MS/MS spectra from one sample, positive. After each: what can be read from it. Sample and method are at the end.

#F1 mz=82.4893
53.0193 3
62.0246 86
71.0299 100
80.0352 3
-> Not annotated. Retention 72 s.

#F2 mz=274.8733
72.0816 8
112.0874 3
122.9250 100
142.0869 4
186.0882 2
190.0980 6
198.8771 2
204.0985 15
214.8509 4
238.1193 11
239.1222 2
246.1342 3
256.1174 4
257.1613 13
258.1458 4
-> Unknown. Retention 82 s.

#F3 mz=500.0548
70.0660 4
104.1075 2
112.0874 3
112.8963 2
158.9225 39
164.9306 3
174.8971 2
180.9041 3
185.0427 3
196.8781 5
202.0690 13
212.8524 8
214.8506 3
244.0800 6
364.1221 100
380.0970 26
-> No annotation. Retention 85 s.

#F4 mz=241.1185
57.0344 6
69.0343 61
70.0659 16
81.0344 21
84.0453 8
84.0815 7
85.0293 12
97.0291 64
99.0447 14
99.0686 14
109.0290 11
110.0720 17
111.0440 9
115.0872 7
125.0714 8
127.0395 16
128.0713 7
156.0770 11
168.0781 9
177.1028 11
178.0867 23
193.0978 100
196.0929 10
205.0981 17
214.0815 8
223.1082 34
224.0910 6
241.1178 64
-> Not annotated. Retention 94 s.

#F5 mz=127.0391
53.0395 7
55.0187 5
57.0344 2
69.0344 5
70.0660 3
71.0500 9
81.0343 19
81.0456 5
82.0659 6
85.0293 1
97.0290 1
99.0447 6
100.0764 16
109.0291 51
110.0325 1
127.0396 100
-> The ion is C6H7O3+. Confidence 1.00. Retention 97 s.
Peak assignments: 53.0395 C4H5+ (C2H2O3 lost); 55.0187 C3H3O+ (C3H4O2 lost); 69.0344 C4H5O+ (C2H2O2 lost); 71.0500 C4H7O+ (C2O2 lost); 81.0343 C5H5O+ (CH2O2 lost); 99.0447 C5H7O2+ (CO lost); 109.0291 C6H5O2+ (H2O lost); 127.0396 precursor

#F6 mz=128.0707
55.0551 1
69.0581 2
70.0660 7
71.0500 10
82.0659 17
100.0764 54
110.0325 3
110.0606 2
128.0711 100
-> The ion is C6H10NO2+. Confidence 0.99. Retention 97 s.
Peak assignments: 70.0660 C4H8N+ (C2H2O2 lost); 71.0500 C4H7O+ (C2H3NO lost); 82.0659 C5H8N+ (CH2O2 lost); 100.0764 C5H10NO+ (CO lost); 110.0606 C6H8NO+ (H2O lost); 128.0711 precursor

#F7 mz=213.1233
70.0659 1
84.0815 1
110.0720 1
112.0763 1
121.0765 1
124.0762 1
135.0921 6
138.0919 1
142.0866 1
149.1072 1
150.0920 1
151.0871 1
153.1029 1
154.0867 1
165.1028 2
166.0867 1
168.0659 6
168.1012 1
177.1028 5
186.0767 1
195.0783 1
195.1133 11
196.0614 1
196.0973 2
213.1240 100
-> Ion C10H17N2O3+, likely [M+H]+ of C10H16N2O3; structure open. Confidence 0.94. Retention 99 s.
Peak assignments: 70.0659 C4H8N+ (C6H9NO3 lost); 84.0815 C5H10N+ (C5H7NO3 lost); 112.0763 C6H10NO+ (C4H7NO2 lost); 121.0765 C7H9N2+ (C3H8O3 lost); 124.0762 C7H10NO+ (C3H7NO2 lost); 135.0921 C8H11N2+ (C2H6O3 lost); 138.0919 C8H12NO+ (C2H5NO2 lost); 142.0866 C7H12NO2+ (C3H5NO lost); 149.1072 C9H13N2+ (CH2O2 + H2O lost); 150.0920 C9H12NO+ (CH5NO2 lost); 151.0871 C8H11N2O+ (C2H6O2 lost); 153.1029 C8H13N2O+ (C2H4O2 lost); 154.0867 C8H12NO2+ (C2H5NO lost); 165.1028 C9H13N2O+ (CH4O2 lost); 166.0867 C9H12NO2+ (CH5NO lost); 168.0659 C8H10NO3+ (C2H7N lost); 177.1028 C10H13N2O+ (2 H2O lost); 195.1133 C10H15N2O2+ (H2O lost); 196.0973 C10H14NO3+ (NH3 lost); 213.1240 precursor

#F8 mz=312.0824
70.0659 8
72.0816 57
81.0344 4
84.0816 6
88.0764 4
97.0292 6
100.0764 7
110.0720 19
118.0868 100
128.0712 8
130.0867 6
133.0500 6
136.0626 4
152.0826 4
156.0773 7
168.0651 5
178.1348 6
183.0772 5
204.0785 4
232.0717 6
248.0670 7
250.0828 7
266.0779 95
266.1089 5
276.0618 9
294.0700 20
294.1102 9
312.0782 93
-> No confident match or formula. Retention 104 s.

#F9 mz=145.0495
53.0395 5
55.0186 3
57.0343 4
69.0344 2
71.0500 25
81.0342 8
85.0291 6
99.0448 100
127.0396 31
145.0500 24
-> The ion is C6H9O4+. Confidence 1.00. Retention 119 s.
Peak assignments: 53.0395 C4H5+ (C2H4O4 lost); 71.0500 C4H7O+ (C2H2O3 lost); 81.0342 C5H5O+ (CH2O2 + H2O lost); 85.0291 C4H5O2+ (C2H4O2 lost); 99.0448 C5H7O2+ (CH2O2 lost); 127.0396 C6H7O3+ (H2O lost); 145.0500 precursor

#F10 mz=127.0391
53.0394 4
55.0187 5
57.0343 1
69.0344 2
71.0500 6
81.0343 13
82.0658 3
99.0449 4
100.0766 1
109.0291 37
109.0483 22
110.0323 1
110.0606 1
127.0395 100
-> The ion is C6H7O3+. Possibly formed in the source. Confidence 1.00. Retention 120 s.
Peak assignments: 53.0394 C4H5+ (C2H2O3 lost); 55.0187 C3H3O+ (C3H4O2 lost); 69.0344 C4H5O+ (C2H2O2 lost); 71.0500 C4H7O+ (C2O2 lost); 81.0343 C5H5O+ (CH2O2 lost); 99.0449 C5H7O2+ (CO lost); 109.0291 C6H5O2+ (H2O lost); 127.0395 precursor

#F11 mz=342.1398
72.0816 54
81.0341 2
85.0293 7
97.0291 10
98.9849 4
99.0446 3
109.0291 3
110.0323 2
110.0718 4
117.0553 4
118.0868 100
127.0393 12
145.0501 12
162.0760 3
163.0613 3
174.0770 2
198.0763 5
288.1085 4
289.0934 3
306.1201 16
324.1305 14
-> The ion is C12H24NO10+. Likely class: Carboxylic acids and derivatives. Confidence 0.96. Retention 128 s.
Peak assignments: 72.0816 C4H10N+; 85.0293 C4H5O2+; 97.0291 C5H5O2+; 118.0868 C5H12NO2+; 127.0393 C6H7O3+; 145.0501 C6H9O4+ (C6H15NO6 lost); 198.0763 C9H12NO4+ (C3H12O6 lost); 306.1201 C12H20NO8+ (2 H2O lost); 324.1305 C12H22NO9+ (H2O lost)

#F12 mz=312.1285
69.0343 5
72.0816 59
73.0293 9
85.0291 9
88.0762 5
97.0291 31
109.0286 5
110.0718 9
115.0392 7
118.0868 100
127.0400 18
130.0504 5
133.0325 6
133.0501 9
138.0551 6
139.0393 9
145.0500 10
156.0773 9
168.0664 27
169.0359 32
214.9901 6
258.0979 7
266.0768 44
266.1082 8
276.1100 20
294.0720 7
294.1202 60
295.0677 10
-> Ion formula probably C11H22NO9+. This ion alone may not settle the call. Confidence 0.62. Retention 132 s.
Peak assignments: 69.0343 C4H5O+; 72.0816 C4H10N+; 73.0293 C3H5O2+; 85.0291 C4H5O2+; 88.0762 C4H10NO+; 97.0291 C5H5O2+; 109.0286 C6H5O2+; 115.0392 C5H7O3+ (C6H15NO6 lost); 118.0868 C5H12NO2+ (C6H10O7 lost); 127.0400 C6H7O3+ (C5H15NO6 lost); 130.0504 C5H8NO3+ (C6H14O6 lost); 133.0501 C5H9O4+ (C6H13NO5 lost); 138.0551 C7H8NO2+ (C4H14O7 lost); 139.0393 C7H7O3+ (C4H15NO6 lost); 145.0500 C6H9O4+ (C5H13NO5 lost); 168.0664 C8H10NO3+ (C3H12O6 lost); 169.0359 C4H9O7+ (C7H13NO2 lost); 258.0979 C11H16NO6+ (3 H2O lost); 276.1100 C11H18NO7+ (2 H2O lost); 294.1202 C11H20NO8+ (H2O lost)

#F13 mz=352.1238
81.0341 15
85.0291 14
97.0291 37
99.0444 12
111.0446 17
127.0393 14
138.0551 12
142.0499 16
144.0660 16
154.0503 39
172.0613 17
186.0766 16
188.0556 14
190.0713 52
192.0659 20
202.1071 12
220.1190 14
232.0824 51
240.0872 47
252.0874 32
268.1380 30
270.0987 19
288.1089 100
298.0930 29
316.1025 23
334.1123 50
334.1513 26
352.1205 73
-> Unknown. Retention 136 s.

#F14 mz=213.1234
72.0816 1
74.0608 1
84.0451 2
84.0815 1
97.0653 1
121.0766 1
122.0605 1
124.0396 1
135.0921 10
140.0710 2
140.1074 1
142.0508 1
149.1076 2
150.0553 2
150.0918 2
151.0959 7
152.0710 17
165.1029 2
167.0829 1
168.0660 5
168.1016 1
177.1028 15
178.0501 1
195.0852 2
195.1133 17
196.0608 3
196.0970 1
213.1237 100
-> The ion is C10H17N2O3+. Confidence 0.99. Retention 137 s.
Peak assignments: 72.0816 C4H10N+ (C6H7NO3 lost); 74.0608 C3H8NO+ (C7H9NO2 lost); 84.0451 C4H6NO+ (C6H11NO2 lost); 84.0815 C5H10N+ (C5H7NO3 lost); 97.0653 C6H9O+ (C4H8N2O2 lost); 121.0766 C7H9N2+ (C3H8O3 lost); 122.0605 C7H8NO+ (C3H9NO2 lost); 124.0396 C6H6NO2+ (C4H11NO lost); 135.0921 C8H11N2+ (C2H6O3 lost); 140.0710 C7H10NO2+ (C3H7NO lost); 140.1074 C8H14NO+ (C2H3NO2 lost); 142.0508 C6H8NO3+ (C4H9N lost); 149.1076 C9H13N2+ (CH2O2 + H2O lost); 150.0553 C8H8NO2+ (C2H9NO lost); 150.0918 C9H12NO+ (CH5NO2 lost); 152.0710 C8H10NO2+ (C2H7NO lost); 165.1029 C9H13N2O+ (CH4O2 lost); 167.0829 C8H11N2O2+ (C2H6O lost); 168.0660 C8H10NO3+ (C2H7N lost); 177.1028 C10H13N2O+ (2 H2O lost); 195.1133 C10H15N2O2+ (H2O lost); 196.0970 C10H14NO3+ (NH3 lost); 213.1237 precursor

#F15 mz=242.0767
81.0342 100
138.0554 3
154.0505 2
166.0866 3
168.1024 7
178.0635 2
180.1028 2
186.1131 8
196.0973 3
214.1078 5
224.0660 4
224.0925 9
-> Unknown. Retention 142 s.

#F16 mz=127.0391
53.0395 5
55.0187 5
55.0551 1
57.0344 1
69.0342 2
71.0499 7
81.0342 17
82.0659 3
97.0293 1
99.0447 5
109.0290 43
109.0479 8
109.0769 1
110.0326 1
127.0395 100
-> The ion is C6H7O3+. Possibly formed in the source. Confidence 1.00. Retention 143 s.
Peak assignments: 53.0395 C4H5+ (C2H2O3 lost); 55.0187 C3H3O+ (C3H4O2 lost); 69.0342 C4H5O+ (C2H2O2 lost); 71.0499 C4H7O+ (C2O2 lost); 81.0342 C5H5O+ (CH2O2 lost); 99.0447 C5H7O2+ (CO lost); 109.0290 C6H5O2+ (H2O lost); 127.0395 precursor

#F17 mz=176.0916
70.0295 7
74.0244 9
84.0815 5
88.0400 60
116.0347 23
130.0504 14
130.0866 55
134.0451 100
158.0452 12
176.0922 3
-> Ion C7H14NO4+, likely [M+H]+ of C7H13NO4; structure open. Likely class: Carboxylic acids and derivatives. Confidence 1.00. Retention 144 s.
Peak assignments: 70.0295 C3H4NO+ (C4H10O3 lost); 74.0244 C2H4NO2+ (C5H10O2 lost); 84.0815 C5H10N+ (C2H4O4 lost); 88.0400 C3H6NO2+ (C4H8O2 lost); 116.0347 C4H6NO3+ (C3H8O lost); 130.0504 C5H8NO3+ (C2H6O lost); 130.0866 C6H12NO2+ (CH2O2 lost); 134.0451 C4H8NO4+ (C3H6 lost); 176.0922 precursor
Ranked candidates for C7H13NO4 [M+H]+: 2-(propan-2-ylamino)butanedioic acid, CC(C)NC(CC(=O)O)C(=O)O: 18%; not listed: 82%

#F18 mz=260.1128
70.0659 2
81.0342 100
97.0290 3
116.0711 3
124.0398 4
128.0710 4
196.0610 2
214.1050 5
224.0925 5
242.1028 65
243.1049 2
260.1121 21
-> The ion is C11H18NO6+. Likely class: Organooxygen compounds. Confidence 1.00. Retention 145 s.
Peak assignments: 81.0342 C5H5O+ (C6H13NO5 lost); 128.0710 C6H10NO2+ (C5H8O4 lost); 224.0925 C11H14NO4+ (2 H2O lost); 242.1028 C11H16NO5+ (H2O lost); 260.1121 precursor

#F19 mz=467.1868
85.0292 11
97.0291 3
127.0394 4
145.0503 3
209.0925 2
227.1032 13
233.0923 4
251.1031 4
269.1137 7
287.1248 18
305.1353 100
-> The ion is C18H31N2O12+. Confidence 1.00. Retention 146 s.
Peak assignments: 85.0292 C4H5O2+; 227.1032 C10H15N2O4+; 251.1031 C12H15N2O4+; 269.1137 C12H17N2O5+ (C6H14O7 lost); 287.1248 C12H19N2O6+ (C6H12O6 lost); 305.1353 C12H21N2O7+ (C6H10O5 lost)

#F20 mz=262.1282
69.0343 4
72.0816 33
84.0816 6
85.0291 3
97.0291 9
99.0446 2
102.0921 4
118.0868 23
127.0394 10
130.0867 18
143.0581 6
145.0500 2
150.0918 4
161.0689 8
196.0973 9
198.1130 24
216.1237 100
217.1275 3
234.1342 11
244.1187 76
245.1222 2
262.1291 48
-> The ion is C11H20NO6+. Likely class: Carboxylic acids and derivatives. Confidence 1.00. Retention 148 s.
Peak assignments: 72.0816 C4H10N+ (C7H10O6 lost); 84.0816 C5H10N+ (C6H10O6 lost); 97.0291 C5H5O2+ (C6H15NO4 lost); 118.0868 C5H12NO2+ (C6H8O4 lost); 127.0394 C6H7O3+ (C5H13NO3 lost); 130.0867 C6H12NO2+ (C5H8O4 lost); 196.0973 C10H14NO3+ (CH6O3 lost); 198.1130 C10H16NO3+ (CH2O2 + H2O lost); 216.1237 C10H18NO4+ (CH2O2 lost); 234.1342 C10H20NO5+ (CO lost); 244.1187 C11H18NO5+ (H2O lost); 262.1291 precursor

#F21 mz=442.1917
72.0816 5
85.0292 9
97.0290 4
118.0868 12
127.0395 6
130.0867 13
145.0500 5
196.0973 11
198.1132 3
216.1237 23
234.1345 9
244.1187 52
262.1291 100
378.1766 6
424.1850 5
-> The ion is C17H32NO12+. Confidence 1.00. Retention 149 s.
Peak assignments: 72.0816 C4H10N+; 85.0292 C4H5O2+; 118.0868 C5H12NO2+; 127.0395 C6H7O3+; 130.0867 C6H12NO2+; 145.0500 C6H9O4+; 196.0973 C10H14NO3+; 216.1237 C10H18NO4+; 234.1345 C10H20NO5+; 244.1187 C11H18NO5+ (C6H14O7 lost); 262.1291 C11H20NO6+ (C6H12O6 lost); 378.1766 C16H28NO9+ (CH2O2 + H2O lost)

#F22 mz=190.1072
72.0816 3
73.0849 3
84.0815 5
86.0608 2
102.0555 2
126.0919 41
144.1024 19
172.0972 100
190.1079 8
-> The ion is C8H16NO4+. Likely class: Carboxylic acids and derivatives. Confidence 1.00. Retention 150 s.
Peak assignments: 84.0815 C5H10N+ (C3H6O4 lost); 126.0919 C7H12NO+ (CH2O2 + H2O lost); 144.1024 C7H14NO2+ (CH2O2 lost); 172.0972 C8H14NO3+ (H2O lost); 190.1079 precursor

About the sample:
Source given for the study: cereal vinegar sediment (food)
MS platform: Q Exactive HF-X
Method: positive mode, HSS T3, Q Exactive HF-X
Material: cereal vinegar sediment
Extract: 80% methanol
Study: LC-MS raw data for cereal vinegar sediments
